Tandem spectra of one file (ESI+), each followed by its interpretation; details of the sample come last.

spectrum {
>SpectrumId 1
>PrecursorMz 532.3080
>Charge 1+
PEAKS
84.0798=34% [C5H10N+]
129.1032=27%
136.0614=29%
153.0983=30%
200.1423=100% [C14H18N+]
202.0829=48%
285.1530=38%
313.1469=25% [C8H21N6O7+]
415.2674=41% [C18H35N6O5+]
532.3081=95% [precursor]
}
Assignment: Likely formula C22H41N7O8 ([M+H]+, ion C22H42N7O8+). Class: Carboxylic acids and derivatives. Retention 63 s.

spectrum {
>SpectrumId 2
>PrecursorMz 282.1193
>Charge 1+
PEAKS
113.0710=12% [C5H9N2O+]
132.0904=7%
133.0516=22% [C6H5N4+]
150.0774=100% [C6H8N5+]
151.0777=9%
152.0569=18% [C5H6N5O+]
178.0999=7%
188.1051=8%
206.0778=9%
207.0875=9% [C9H11N4O2+ (C2H5NO2 lost)]
}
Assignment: Ion formula C11H16N5O4+; adduct and structure open. Class: Purine nucleosides. Retention 103 s.

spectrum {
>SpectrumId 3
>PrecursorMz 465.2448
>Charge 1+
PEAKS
120.0807=100% [C8H10N+]
127.0496=77% [C5H7N2O2+]
129.1001=49%
130.0842=31%
147.1112=52%
155.0461=27% [C6H7N2O3+]
172.0707=32%
274.1210=28%
294.1813=54% [C15H24N3O3+]
465.2466=43% [precursor]
}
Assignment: Likely formula C21H32N6O6 ([M+H]+, ion C21H33N6O6+). Class: Polypeptides. Retention 61 s.
Candidates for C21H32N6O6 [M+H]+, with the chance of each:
- 0.21 NCCCCC(NC(=O)C(Cc1ccccc1)NC(=O)C(CC(N)=O)NC(=O)CN)C(=O)O (in silico)
- 0.79 something else

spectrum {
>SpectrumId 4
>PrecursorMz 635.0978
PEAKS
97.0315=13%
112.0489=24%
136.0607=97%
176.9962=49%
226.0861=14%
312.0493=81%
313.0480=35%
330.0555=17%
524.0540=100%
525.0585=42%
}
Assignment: Not annotated. Retention 103 s.

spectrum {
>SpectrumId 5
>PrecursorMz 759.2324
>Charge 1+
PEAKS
85.0293=5% [C4H5O2+]
121.0280=57% [C7H5O2+]
122.0325=6%
163.0391=11% [C9H7O3+]
271.0600=26% [C15H11O5+]
289.0703=100% [C15H13O6+]
290.0713=12%
313.0713=9% [C17H13O6+]
403.1546=4% [C25H23O5+]
433.1113=6% [C21H21O10+]
}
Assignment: Likely formula C33H42O20 ([M+H]+, ion C33H43O20+). Class: Flavonoids. Retention 254 s.

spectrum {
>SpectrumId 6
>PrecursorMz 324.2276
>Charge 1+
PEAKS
100.0744=7%
112.0510=5% [C4H6N3O+]
137.0594=76% [C8H9O2+]
138.0639=7%
179.0694=6% [C10H11O3+]
236.1276=100% [C13H18NO3+ (C4H12N2 lost)]
237.1318=14%
264.1244=5%
307.2017=7% [C17H27N2O3+ (NH3 lost)]
324.2307=5% [precursor]
}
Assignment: Likely formula C17H29N3O3 ([M+H]+, ion C17H30N3O3+). Retention 100 s.
Candidates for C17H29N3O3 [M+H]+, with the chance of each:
- 0.07 COc1cc(CCC(=O)NCCCNCCCCN)ccc1O (in silico)
- 0.04 COc1ccc(CCC(=O)NCCCNCCCCN)cc1O (in silico)
- 0.03 COc1cc(CCC(=O)NCCCCNCCCN)ccc1O (in silico)
- 0.86 something else

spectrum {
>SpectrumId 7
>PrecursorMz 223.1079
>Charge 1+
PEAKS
79.0543=11% [C6H7+]
95.0207=7%
97.9799=7%
103.0541=14% [C8H7+]
120.0802=100% [C8H10N+]
121.0831=12%
130.0984=10%
131.0481=10% [C9H7O+ (C2H8N2O2 lost)]
131.0636=11%
166.0910=13%
}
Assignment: Likely formula C11H14N2O3 ([M+H]+, ion C11H15N2O3+). Class: Carboxylic acids and derivatives. Retention 160 s.
Candidates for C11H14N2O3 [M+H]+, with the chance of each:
- 0.26 Glycyl-phenylalanine, NCC(=O)NC(Cc1ccccc1)C(=O)O
- 0.04 2-(methylcarbamoylamino)-3-phenylpropanoic acid, CNC(=O)NC(Cc1ccccc1)C(=O)O
- 0.70 something else

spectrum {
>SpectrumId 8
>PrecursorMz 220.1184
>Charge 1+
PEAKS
90.0554=20% [C3H8NO2+]
95.0498=25% [C6H7O+]
96.0794=23%
98.0230=36% [C4H4NO2+]
112.0766=14% [C6H10NO+]
124.0751=100% [C7H10NO+ (C2H8O4 lost)]
125.0793=18%
142.0850=25%
184.0980=17% [C9H14NO3+ (2 H2O lost)]
202.1061=30% [C9H16NO4+ (H2O lost)]
}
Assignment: Ion formula C9H18NO5+; adduct and structure open. Retention 147 s.

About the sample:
Sample origin: Solanum tuberosum
Acquired on: maXis Impact
Study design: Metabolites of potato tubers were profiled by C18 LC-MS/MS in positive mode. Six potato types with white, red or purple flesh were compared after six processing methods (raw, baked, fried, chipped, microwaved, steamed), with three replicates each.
This injection: strain: Mountain Rose; method: C18 reversed-phase, positive polarity, maXis Impact; treatment: Steamed; material: potato tuber; flesh color: Red
Title: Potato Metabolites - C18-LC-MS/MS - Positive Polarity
